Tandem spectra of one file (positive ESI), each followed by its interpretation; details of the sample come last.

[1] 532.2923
{126.0253, 480} {208.0658, 379}(C7H14NO4S+) {211.1491, 231} {227.1442, 324} {253.1581, 240}(C18H21O+) {317.2255, 273}(C24H29+) {335.2339, 1000}(C24H31O+ (loss of C2H15NO7S)) {336.2387, 261} {460.2493, 359}(C26H38NO4S+ (loss of H8O4)) {478.2596, 558}(C26H40NO5S+ (loss of 3 H2O))
Annotation: Ion C26H46NO8S+, likely [M+H]+ of C26H45NO8S; structure open. tR 239 s.
Chance of each structure for C26H45NO8S [M+H]+: CC(CCC(=O)NCCS(=O)(=O)O)C1CCC2(O)C3C(O)CC4CC(O)CC(O)C4(C)C3CCC12C, p=0.04; CC(CCC(=O)NCCS(=O)(=O)O)C1CCC2C3C(O)C(O)C4CC(O)CCC4(C)C3CC(O)C12C (in silico), p=0.03; CC(CCC(=O)NCCS(=O)(=O)O)C1CCC2C3C(O)CC4CC(O)CC(O)C4(C)C3CC(O)C12C (in silico), p=0.03; not listed, p=0.90

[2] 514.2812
{126.0257, 498} {199.1487, 274}(C15H19+) {208.0630, 464}(C7H14NO4S+) {227.1442, 354} {317.2260, 346} {335.2355, 1000}(C24H31O+ (loss of C2H13NO6S)) {336.2393, 272} {353.2463, 574}(C24H33O2+ (loss of C2H11NO5S)) {460.2474, 351}(C26H38NO4S+ (loss of 3 H2O)) {478.2592, 235}(C26H40NO5S+ (loss of 2 H2O))
Annotation: Ion C26H44NO7S+, likely [M+H]+ of C26H43NO7S; structure open. tR 241 s.
Chance of each structure for C26H43NO7S [M+H]+: 7-oxo-taurodeoxycholate, CC(CCC(=O)NCCS(=O)(=O)O)C1CCC2C3C(=O)CC4CC(O)CCC4(C)C3CC(O)C12C, p=0.49; CC(CCC(=O)NCCS(=O)(=O)O)C1CCC23C4C(CC(O)C12C)C1(C)CCC(O)CC1CC43O, p=0.03; not listed, p=0.48

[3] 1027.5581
{335.2367, 185} {460.2498, 257} {462.2606, 139}(C29H36NO4+) {478.2608, 270} {479.2628, 110} {480.2776, 122} {496.2727, 1000} {497.2768, 243} {514.2830, 434} {515.2775, 118}
Annotation: Ion formula C52H87N2O14S2+; adduct and structure open. tR 244 s.

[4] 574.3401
{126.0259, 319} {157.1026, 218}(C12H13+) {223.1527, 308} {250.1100, 205} {251.1828, 216} {377.2828, 436}(C27H37O+ (loss of C2H15NO7S)) {378.2900, 217} {502.2982, 1000}(C29H44NO4S+ (loss of H8O4)) {503.3036, 247} {520.3063, 312}(C29H46NO5S+ (loss of 3 H2O))
Annotation: Ion C29H52NO8S+, likely [M+H]+ of C29H51NO8S; structure open. tR 248 s.

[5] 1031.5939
{208.0655, 108}(C7H14NO4S+) {337.2519, 162} {462.2661, 1000} {463.2692, 293} {464.2677, 85} {480.2766, 191} {498.2872, 304} {499.2900, 93} {516.2974, 535} {517.3004, 152}
Annotation: Ion formula C52H91N2O14S2+; adduct and structure open. tR 254 s.

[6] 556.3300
{126.0245, 436} {145.1036, 617}(C8H17S+) {251.1675, 365}(C12H27O3S+) {269.1898, 391}(C19H25O+) {367.2964, 344}(C26H39O+ (loss of C3H11NO6S)) {377.2818, 767}(C27H37O+ (loss of C2H13NO6S)) {395.2950, 1000} {396.2984, 406} {502.3010, 856}(C29H44NO4S+ (loss of 3 H2O)) {520.3139, 577}(C29H46NO5S+ (loss of 2 H2O))
Annotation: Ion formula C29H50NO7S+; adduct and structure open. Likely class: Steroids and steroid derivatives. tR 271 s.
Chance of each structure for C29H49NO7S [M+H]+: CC(CCCC(C)C1CCC2C3C(O)CC4CC(=O)CCC4(C)C3CC(O)C12C)C(=O)NCCS(=O)(=O)O (in silico), p=0.10; not listed, p=0.90

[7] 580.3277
{148.0066, 1000}(C4H6NO3S+) {379.2991, 58} {504.3129, 108} {526.2968, 708} {527.2961, 215}(C26H48NaO7S+ (loss of C3H3N)) {528.2967, 76} {544.3046, 233} {545.3098, 67} {562.3138, 132}(C29H49NNaO6S+ (loss of H2O)) {578.2836, 99}
Annotation: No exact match. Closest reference: (((3a,7a,14a)-3,7,14-trihydroxy-24-oxocholan-24-yl)amino)ethanesulfonic acid, CC(CCC(=O)NCCS(=O)(=O)O)C1CCC2(O)C3C(O)CC4CC(O)CCC4(C)C3CCC12C ([M+Na]+ 538.2809), shifted by +42.0470 (+C3H6). So [M+Na]+ of C29H51NO7S. The link is tentative. tR 291 s.

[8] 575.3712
{126.0257, 74} {241.1968, 76} {250.1127, 92}(C10H20NO4S+) {253.1966, 81} {379.2967, 289} {380.2980, 84} {504.3138, 1000}(C29H46NO4S+ (loss of H9NO3)) {505.3176, 309} {506.3160, 95} {522.3221, 95}(C29H48NO5S+ (loss of 2 H2O + NH3))
Annotation: Ion C29H55N2O7S+, likely [M+NH4]+ of C29H51NO7S; structure open. tR 292 s.
Chance of each structure for C29H51NO7S [M+NH4]+: CC(CCCC(C)C1CCC2C3C(O)CC4CC(O)CCC4(C)C3CC(O)C12C)C(=O)NCCS(=O)(=O)O, p=0.47; not listed, p=0.53

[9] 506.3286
{126.0235, 586}(C2H8NO3S+) {147.1220, 404}(C8H19S+) {159.1181, 392}(C12H15+) {161.1353, 518}(C9H21S+) {175.1500, 495} {201.1655, 1000} {215.1794, 688}(C16H23+) {250.1094, 380} {381.3089, 427} {506.3300, 576}(C29H48NO4S+ precursor)
Annotation: Ion formula C29H48NO4S+; adduct and structure open. Likely class: Steroids and steroid derivatives. tR 318 s.

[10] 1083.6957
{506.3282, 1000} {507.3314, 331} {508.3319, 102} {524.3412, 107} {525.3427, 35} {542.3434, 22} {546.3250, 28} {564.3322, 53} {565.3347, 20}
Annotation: Ion formula C58H103N2O12S2+; adduct and structure open. tR 320 s.
Chance of each structure for C29H51NO6S [2M+H]+: 3alpha,7alpha-dihydroxy-5beta-cholestan-26-oyl taurine, CC(CCCC(C)C1CCC2C3C(O)CC4CC(O)CCC4(C)C3CCC12C)C(=O)NCCS(=O)(=O)O, p=0.30; not listed, p=0.70

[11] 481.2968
{145.1039, 383}(C8H17S+) {147.1188, 481}(C8H19S+) {159.1180, 407}(C12H15+) {161.1349, 359}(C9H21S+) {173.1331, 416}(C13H17+) {213.1630, 471}(C16H21+) {215.1790, 361}(C16H23+) {255.2111, 482} {365.3184, 1000} {383.3308, 688}(C27H43O+ (loss of H2O4S))
Annotation: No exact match. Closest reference: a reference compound, CC(CCCC(C)(O)COS(=O)(=O)O)C1CCC2C3C(O)CC4CC(O)CCC4(C)C3CC(O)C12C ([M+H-2H2O]+ 497.2931), shifted by -15.9949 (-O). Ion formula C27H45O5S+. Treat the relationship as a lead only. tR 321 s.

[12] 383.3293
{145.1034, 367} {147.1201, 415} {173.1351, 311} {199.1503, 393}(C15H19+ (loss of C12H24O)) {213.1655, 546}(C16H21+ (loss of C11H22O)) {215.1796, 482}(C16H23+ (loss of C11H20O)) {227.1808, 689}(C17H23+ (loss of C10H20O)) {255.2138, 454}(C19H27+ (loss of C8H16O)) {281.2263, 372}(C21H29+ (loss of C6H14O)) {365.3183, 1000}(C27H41+ (loss of H2O))
Annotation: Ion formula C27H43O+; adduct and structure open. Possibly formed in the source. tR 322 s.

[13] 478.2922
{98.9903, 79} {107.0901, 60} {155.0107, 76}(C3H8O5P+) {184.0759, 181}(C12H10NO+) {245.2268, 70}(C18H29+) {263.2357, 63}(C18H31O+) {306.2776, 265}(C20H36NO+ (loss of C3H9O6P)) {337.2732, 1000}(C21H37O3+ (loss of C2H8NO4P)) {338.2762, 173} {339.2570, 85}(C20H35O4+ (loss of C3H10NO3P))
Annotation: Ion formula C23H45NO7P+; adduct and structure open. tR 342 s.

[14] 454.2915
{109.1017, 50}(C8H13+) {142.0309, 47} {155.0116, 48} {239.2350, 58}(C16H31O+) {282.2826, 225} {283.2847, 47} {313.2036, 60} {313.2732, 1000}(C19H37O3+ (loss of C2H8NO4P)) {314.2776, 169} {315.2764, 42}
Annotation: Fragments are those of a lysophosphatidylethanolamine. Mass fits LPE 16:0, C21H44NO7P, as [M+H]+. tR 350 s.

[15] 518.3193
{104.1111, 364} {146.9840, 229}(C4H4O4P+) {184.0744, 361} {313.2716, 247}(C19H37O3+) {314.2744, 78} {459.2464, 1000}(C21H41NaO7P+ (loss of C3H9N)) {460.2508, 276} {461.2527, 34} {478.3310, 33} {518.3187, 83}(C24H50NNaO7P+ precursor)
Annotation: [M+Na]+ of LPC 16:0, C24H50NO7P. tR 352 s.

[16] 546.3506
{104.1089, 366}(C5H14NO+) {125.0022, 76} {140.0699, 70} {146.9842, 223}(C4H4O4P+) {163.0760, 121} {184.0737, 434} {341.3009, 280} {487.2771, 1000}(C23H45NaO7P+ (loss of C3H9N)) {488.2756, 344} {546.3424, 84}
Annotation: [M+Na]+ of C26H54NO7P. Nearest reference: LPC 18:0; the fit is partial. tR 386 s.

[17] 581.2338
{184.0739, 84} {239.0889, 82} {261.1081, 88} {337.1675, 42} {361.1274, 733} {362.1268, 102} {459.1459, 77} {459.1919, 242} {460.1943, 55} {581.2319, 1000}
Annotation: No annotation. tR 401 s.

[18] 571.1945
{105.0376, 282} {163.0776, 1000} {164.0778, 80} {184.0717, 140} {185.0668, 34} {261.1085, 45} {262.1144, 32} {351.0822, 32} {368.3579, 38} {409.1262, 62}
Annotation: Unassigned. tR 408 s.

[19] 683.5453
{184.0759, 238} {331.2080, 37} {351.2290, 60} {353.1844, 61} {353.2685, 1000} {354.2689, 176} {355.2660, 51}(C24H35O2+) {365.1145, 62} {681.3906, 41} {681.4543, 39}
Annotation: Ion formula C38H76NaO8+; adduct and structure open. tR 426 s.

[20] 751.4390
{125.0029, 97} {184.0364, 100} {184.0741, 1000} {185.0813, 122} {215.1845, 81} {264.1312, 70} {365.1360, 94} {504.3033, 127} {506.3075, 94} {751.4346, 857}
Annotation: No confident match or formula. tR 438 s.

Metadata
Source given for the study: animalia
MS platform: maXis
Preparation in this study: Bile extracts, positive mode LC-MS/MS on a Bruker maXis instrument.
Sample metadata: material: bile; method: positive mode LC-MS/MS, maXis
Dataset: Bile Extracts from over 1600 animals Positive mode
Keywords: Bile Acids, Animals, Bile Salts
